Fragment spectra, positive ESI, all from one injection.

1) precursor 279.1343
[84.081, 4%] "C5H10N+ (C9H9NO4 lost)",[116.071, 13%] "C5H10NO2+ (C9H9NO2 lost)",[136.076, 11%] "C8H10NO+ (C6H9NO3 lost)",[149.023, 39%] "C8H5O3+ (C6H14N2O lost)"
[152.070, 6%] "C8H10NO2+ (C6H9NO2 lost)",[233.129, 4%] "C13H17N2O2+ (CH2O2 lost)",[235.144, 3%] "C13H19N2O2+ (CO2 lost)",[243.113, 3%] "C14H15N2O2+ (2 H2O lost)"
[261.123, 19%] "C14H17N2O3+ (H2O lost)",[279.135, 100%] "C14H19N2O4+ (precursor)"
Interpretation: Composition C14H19N2O4+; not identified further. Estimated probability 0.99. Observed at 1.9 min.

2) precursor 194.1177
[121.089, 5%] "C8H11N+•",[135.044, 3%] "C8H7O2+ (C3H9N lost)",[135.081, 1%] "C9H11O+ (C2H5NO lost)",[138.066, 1%]
[148.076, 1%] "C9H10NO+ (C2H6O lost)",[162.091, 1%] "C10H12NO+ (CH4O lost)",[170.973, 1%],[176.071, 4%]
[176.107, 1%] "C11H14NO+ (H2O lost)",[194.118, 100%] "C11H16NO2+ (precursor)"
Interpretation: Composition C11H16NO2+; not identified further. Estimated probability 0.99. Observed at 1.3 min.

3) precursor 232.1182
[80.050, 28%] "C5H6N+ (C5H12O5 lost)",[109.065, 28%] "C7H9O+ (C3H9NO4 lost)",[126.091, 26%] "C7H12NO+ (C3H6O4 lost)",[127.076, 29%] "C7H11O2+ (C3H7NO3 lost)"
[136.076, 25%] "C8H10NO+ (C2H8O4 lost)",[143.070, 26%] "C7H11O3+ (C3H7NO2 lost)",[154.086, 92%] "C8H12NO2+ (C2H6O3 lost)",[172.097, 100%] "C8H14NO3+ (C2H4O2 lost)"
[214.108, 38%] "C10H16NO4+ (H2O lost)",[232.116, 24%] "C10H18NO5+ (precursor)"
Interpretation: C10H18NO5+; most likely C10H17NO5 as [M+H]+. No structure assigned. Estimated probability 0.87. Observed at 1.5 min.

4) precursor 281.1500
[95.049, 1%] "C6H7O+ (C8H14N2O3 lost)",[182.081, 3%] "C9H12NO3+ (C5H9NO lost)",[189.102, 2%] "C11H13N2O+ (C3H8O3 lost)",[204.087, 1%]
[207.112, 2%] "C11H15N2O2+ (C3H6O2 lost)",[235.107, 2%] "C12H15N2O3+ (C2H6O lost)",[245.129, 20%] "C14H17N2O2+ (2 H2O lost)",[263.104, 5%]
[263.139, 20%] "C14H19N2O3+ (H2O lost)",[281.150, 100%] "C14H21N2O4+ (precursor)"
Interpretation: Composition C14H21N2O4+; not identified further. Estimated probability 0.99. Observed at 1.7 min.
Chance of each structure for C14H20N2O4 [M+H]+: NCCCC(NC(Cc1ccccc1)C(=O)O)C(=O)O 0.16; 2,5-bis(propylamino)terephthalic acid, CCCNc1cc(C(=O)O)c(NCCC)cc1C(=O)O 0.09; not listed 0.75

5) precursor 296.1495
[88.039, 20%] "C3H6NO2+",[127.039, 6%] "C6H7O3+ (C9H15NO2 lost)",[128.042, 5%],[151.075, 3%] "C9H11O2+ (C6H11NO3 lost)"
[178.086, 6%] "C10H12NO2+ (C5H10O3 lost)",[194.118, 4%] "C11H16NO2+ (C4H6O3 lost)",[236.128, 8%] "C13H18NO3+ (C2H4O2 lost)",[238.107, 9%] "C12H16NO4+ (C3H6O lost)"
[278.141, 4%],[296.150, 100%] "C15H22NO5+ (precursor)"
Interpretation: Composition C15H22NO5+; not identified further. Estimated probability 0.98. Observed at 1.5 min.

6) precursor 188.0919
[86.060, 18%] "C4H8NO+ (C4H6O3 lost)",[96.045, 14%] "C5H6NO+ (C3H8O3 lost)",[114.055, 40%] "C5H8NO2+ (C3H6O2 lost)",[128.071, 100%] "C6H10NO2+ (C2H4O2 lost)"
[146.081, 86%] "C6H12NO3+ (C2H2O lost)",[156.066, 44%] "C7H10NO3+ (CH4O lost)",[188.094, 11%] "C8H14NO4+ (precursor)"
Interpretation: Composition C8H14NO4+; not identified further. Estimated probability 1.00. Observed at 1.5 min.

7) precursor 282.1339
[149.096, 9%] "C10H13O+ (C4H7NO4 lost)",[151.076, 9%] "C9H11O2+ (C5H9NO3 lost)",[160.076, 3%] "C10H10NO+ (C4H10O4 lost)",[178.086, 14%] "C10H12NO2+ (C4H8O3 lost)"
[191.107, 6%] "C12H15O2+ (C2H5NO3 lost)",[194.118, 11%] "C11H16NO2+ (C3H4O3 lost)",[224.092, 13%] "C11H14NO4+ (C3H6O lost)",[236.128, 30%] "C13H18NO3+ (CH2O2 lost)"
[240.123, 6%] "C12H18NO4+ (C2H2O lost)",[282.134, 100%] "C14H20NO5+ (precursor)"
Interpretation: C14H20NO5+; most likely C14H19NO5 as [M+H]+. No structure assigned. Estimated probability 0.96. Observed at 1.9 min.
Chance of each structure for C14H19NO5 [M+H]+: CC(=O)C=CC=C(C)C1CNC(C(=O)O)C1CC(=O)O (in silico) 0.22; not listed 0.78

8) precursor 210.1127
[165.055, 100%] "C9H9O3+ (C2H7N lost)",[210.113, 35%] "C11H16NO3+ (precursor)"
Interpretation: Composition C11H16NO3+; not identified further. Estimated probability 1.00. Observed at 1.8 min.

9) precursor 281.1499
[136.076, 3%] "C8H10NO+ (C6H11NO3 lost)",[221.129, 1%] "C12H17N2O2+ (C2H4O2 lost)",[245.129, 24%] "C14H17N2O2+ (2 H2O lost)",[263.104, 2%]
[263.139, 23%] "C14H19N2O3+ (H2O lost)",[281.150, 100%] "C14H21N2O4+ (precursor)"
Interpretation: Composition C14H21N2O4+; not identified further. Estimated probability 0.99. Observed at 1.8 min.

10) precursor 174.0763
[86.060, 15%] "C4H8NO+ (C3H4O3 lost)",[88.076, 9%] "C4H10NO+ (C3H2O3 lost)",[96.044, 21%] "C5H6NO+ (C2H6O3 lost)",[100.039, 13%] "C4H6NO2+ (C3H6O2 lost)"
[114.055, 20%] "C5H8NO2+ (C2H4O2 lost)",[128.071, 100%] "C6H10NO2+ (CH2O2 lost)",[132.066, 64%] "C5H10NO3+ (C2H2O lost)",[142.050, 19%] "C6H8NO3+ (CH4O lost)"
[156.066, 29%] "C7H10NO3+ (H2O lost)",[174.076, 14%] "C7H12NO4+ (precursor)"
Interpretation: C7H12NO4+; most likely C7H11NO4 as [M+H]+. No structure assigned. Likely class: Carboxylic acids and derivatives. Estimated probability 1.00. Observed at 1.7 min.

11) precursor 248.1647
[94.065, 1%] "C6H8N+ (C9H14O2 lost)",[144.065, 1%],[159.092, 1%],[160.076, 2%] "C10H10NO+ (C5H12O lost)"
[177.102, 1%],[180.102, 11%] "C10H14NO2+ (C5H8 lost)",[180.138, 1%] "C11H18NO+ (C4H4O lost)",[220.134, 2%] "C13H18NO2+ (C2H4 lost)"
[230.117, 1%],[248.165, 100%] "C15H22NO2+ (precursor)"
Interpretation: Composition C15H22NO2+; not identified further. Estimated probability 0.99. Observed at 1.6 min.

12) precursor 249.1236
[144.081, 7%] "C10H10N+ (C3H7NO3 lost)",[158.097, 12%] "C11H12N+ (C2H5NO3 lost)",[172.099, 12%] "C11H12N2+•",[187.123, 45%] "C12H15N2+ (CH2O3 lost)"
[202.087, 10%] "C12H12NO2+ (CH5NO lost)",[203.118, 3%] "C12H15N2O+ (CH2O2 lost)",[205.133, 2%] "C12H17N2O+ (CO2 lost)",[213.102, 8%] "C13H13N2O+ (2 H2O lost)"
[231.113, 19%] "C13H15N2O2+ (H2O lost)",[249.124, 100%] "C13H17N2O3+ (precursor)"
Interpretation: C13H17N2O3+; most likely C13H16N2O3 as [M+H]+. No structure assigned. Estimated probability 0.90. Observed at 1.3 min.

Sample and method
Source given for the study: Ocean Environmental Samples
Acquired on: Q Exactive
Run details: method: Q Exactive LC-MS
Title: 220420 PlumesBlooms EnvMetabOrbi
